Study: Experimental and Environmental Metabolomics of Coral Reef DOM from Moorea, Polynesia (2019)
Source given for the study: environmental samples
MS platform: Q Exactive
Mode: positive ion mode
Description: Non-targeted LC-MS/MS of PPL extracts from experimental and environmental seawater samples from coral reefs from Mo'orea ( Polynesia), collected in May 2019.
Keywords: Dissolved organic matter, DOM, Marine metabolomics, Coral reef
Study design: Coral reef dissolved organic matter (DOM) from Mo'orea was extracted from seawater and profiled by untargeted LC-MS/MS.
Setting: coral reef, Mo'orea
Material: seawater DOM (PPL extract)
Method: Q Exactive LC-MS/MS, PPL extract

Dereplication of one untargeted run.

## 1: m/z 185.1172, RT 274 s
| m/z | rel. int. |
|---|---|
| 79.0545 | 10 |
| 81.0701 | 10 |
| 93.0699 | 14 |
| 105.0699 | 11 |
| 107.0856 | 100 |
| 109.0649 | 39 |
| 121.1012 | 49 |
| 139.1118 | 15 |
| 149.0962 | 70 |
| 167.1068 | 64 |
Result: Likely formula C10H16O3 ([M+H]+, ion C10H17O3+).
Peaks:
m/z 79.0545 C6H7+
m/z 81.0701 C6H9+
m/z 93.0699 C7H9+ loss of C3H8O3
m/z 105.0699 C8H9+ loss of C2H8O3
m/z 107.0856 C8H11+ loss of C2H6O3
m/z 109.0649 C7H9O+ loss of C3H8O2
m/z 121.1012 C9H13+ loss of CH2O2 + H2O
m/z 139.1118 C9H15O+ loss of CH2O2
m/z 149.0962 C10H13O+ loss of 2 H2O
m/z 167.1068 C10H15O2+ loss of H2O
Possible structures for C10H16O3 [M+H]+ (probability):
3-isopropenyl-6-oxoheptanoic acid, C=C(C)C(CCC(C)=O)CC(=O)O 16%
CC(=O)CCCCC1CCC(=O)O1 (in silico) 8%
not listed 76%

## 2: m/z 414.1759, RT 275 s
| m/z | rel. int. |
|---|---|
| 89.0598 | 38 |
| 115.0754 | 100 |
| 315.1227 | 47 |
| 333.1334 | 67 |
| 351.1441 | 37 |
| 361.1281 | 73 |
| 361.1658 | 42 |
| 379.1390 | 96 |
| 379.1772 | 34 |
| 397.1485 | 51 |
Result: Likely formula C19H24O9 ([M+NH4]+, ion C19H28NO9+).
Peaks:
m/z 89.0598 C4H9O2+
m/z 115.0754 C6H11O2+
m/z 315.1227 C18H19O5+ loss of CH9NO4
m/z 333.1334 C18H21O6+ loss of CH7NO3
m/z 351.1441 C18H23O7+ loss of CH5NO2
m/z 361.1281 C19H21O7+ loss of 2 H2O + NH3
m/z 379.1390 C19H23O8+ loss of H2O + NH3
m/z 397.1485 C19H25O9+ loss of NH3

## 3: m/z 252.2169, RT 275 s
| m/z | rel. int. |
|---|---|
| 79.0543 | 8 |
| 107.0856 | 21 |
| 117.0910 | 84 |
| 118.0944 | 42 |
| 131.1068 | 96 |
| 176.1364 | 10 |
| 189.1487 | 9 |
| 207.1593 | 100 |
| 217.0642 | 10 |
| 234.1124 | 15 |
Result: Likely formula C12H26O4 ([M+NH4]+, ion C12H30NO4+). Class: Organooxygen compounds.
Peaks:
m/z 79.0543 C6H7+
m/z 107.0856 C8H11+
m/z 117.0910 C6H13O2+
m/z 131.1068 C7H15O2+
m/z 189.1487 C10H21O3+ loss of C2H9NO
m/z 207.1593 C10H23O4+ loss of C2H7N

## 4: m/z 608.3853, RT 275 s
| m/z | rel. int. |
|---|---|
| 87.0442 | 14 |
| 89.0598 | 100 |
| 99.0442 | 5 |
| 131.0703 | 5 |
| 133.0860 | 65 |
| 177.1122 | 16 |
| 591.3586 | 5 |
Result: C26H54O14, [M+NH4]+: HO-PEG13-OH or an isomer (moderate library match). OCCOCCOCCOCCOCCOCCOCCOCCOCCOCCOCCOCCOCCO.
Peaks:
m/z 87.0442 C4H7O2+
m/z 89.0598 C4H9O2+
m/z 133.0860 C6H13O3+
m/z 177.1122 C8H17O4+

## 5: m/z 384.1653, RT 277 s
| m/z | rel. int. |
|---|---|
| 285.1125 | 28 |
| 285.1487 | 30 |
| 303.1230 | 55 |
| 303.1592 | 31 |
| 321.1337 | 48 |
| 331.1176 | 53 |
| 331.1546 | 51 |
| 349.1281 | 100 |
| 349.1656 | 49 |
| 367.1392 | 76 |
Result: Likely formula C18H22O8 ([M+NH4]+, ion C18H26NO8+).
Peaks:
m/z 285.1125 C17H17O4+ loss of CH9NO4
m/z 303.1230 C17H19O5+ loss of CH7NO3
m/z 321.1337 C17H21O6+ loss of CH5NO2
m/z 331.1176 C18H19O6+ loss of 2 H2O + NH3
m/z 349.1281 C18H21O7+ loss of H2O + NH3
m/z 367.1392 C18H23O8+ loss of NH3

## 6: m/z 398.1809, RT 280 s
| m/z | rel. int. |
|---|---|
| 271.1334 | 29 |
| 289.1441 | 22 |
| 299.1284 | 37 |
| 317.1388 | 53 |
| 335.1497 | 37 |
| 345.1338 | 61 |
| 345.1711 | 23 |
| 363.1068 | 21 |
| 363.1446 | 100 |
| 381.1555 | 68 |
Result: Likely formula C19H24O8 ([M+NH4]+, ion C19H28NO8+).
Peaks:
m/z 271.1334 C17H19O3+
m/z 289.1441 C17H21O4+
m/z 299.1284 C18H19O4+ loss of CH9NO4
m/z 317.1388 C18H21O5+ loss of CH7NO3
m/z 335.1497 C18H23O6+ loss of CH5NO2
m/z 345.1338 C19H21O6+ loss of 2 H2O + NH3
m/z 363.1446 C19H23O7+ loss of H2O + NH3
m/z 381.1555 C19H25O8+ loss of NH3

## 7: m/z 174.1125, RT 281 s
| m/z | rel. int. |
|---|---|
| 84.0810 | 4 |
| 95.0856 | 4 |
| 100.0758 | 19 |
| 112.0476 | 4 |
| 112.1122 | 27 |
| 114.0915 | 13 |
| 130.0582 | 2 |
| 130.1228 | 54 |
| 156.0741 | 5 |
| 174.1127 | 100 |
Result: Composition C8H16NO3+; not identified further. Possibly formed in the source.
Peaks:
m/z 84.0810 C5H10N+ loss of C3H6O3
m/z 95.0856 C7H11+ loss of CH5NO3
m/z 100.0758 C5H10NO+ loss of C3H6O2
m/z 112.1122 C7H14N+ loss of CH2O3
m/z 114.0915 C6H12NO+ loss of C2H4O2
m/z 130.1228 C7H16NO+ loss of CO2
m/z 174.1127 C8H16NO3+ (precursor)

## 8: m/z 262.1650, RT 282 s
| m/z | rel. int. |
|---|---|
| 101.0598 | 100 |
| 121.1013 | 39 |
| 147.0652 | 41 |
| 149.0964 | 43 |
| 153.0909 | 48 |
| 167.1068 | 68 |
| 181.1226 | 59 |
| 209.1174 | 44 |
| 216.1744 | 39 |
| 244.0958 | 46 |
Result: Likely formula C12H20O5 ([M+NH4]+, ion C12H24NO5+).
Peaks:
m/z 101.0598 C5H9O2+
m/z 121.1013 C9H13+
m/z 147.0652 C6H11O4+
m/z 149.0964 C10H13O+
m/z 153.0909 C9H13O2+
m/z 167.1068 C10H15O2+ loss of C2H9NO3
m/z 181.1226 C11H17O2+ loss of CH7NO3
m/z 209.1174 C12H17O3+ loss of 2 H2O + NH3
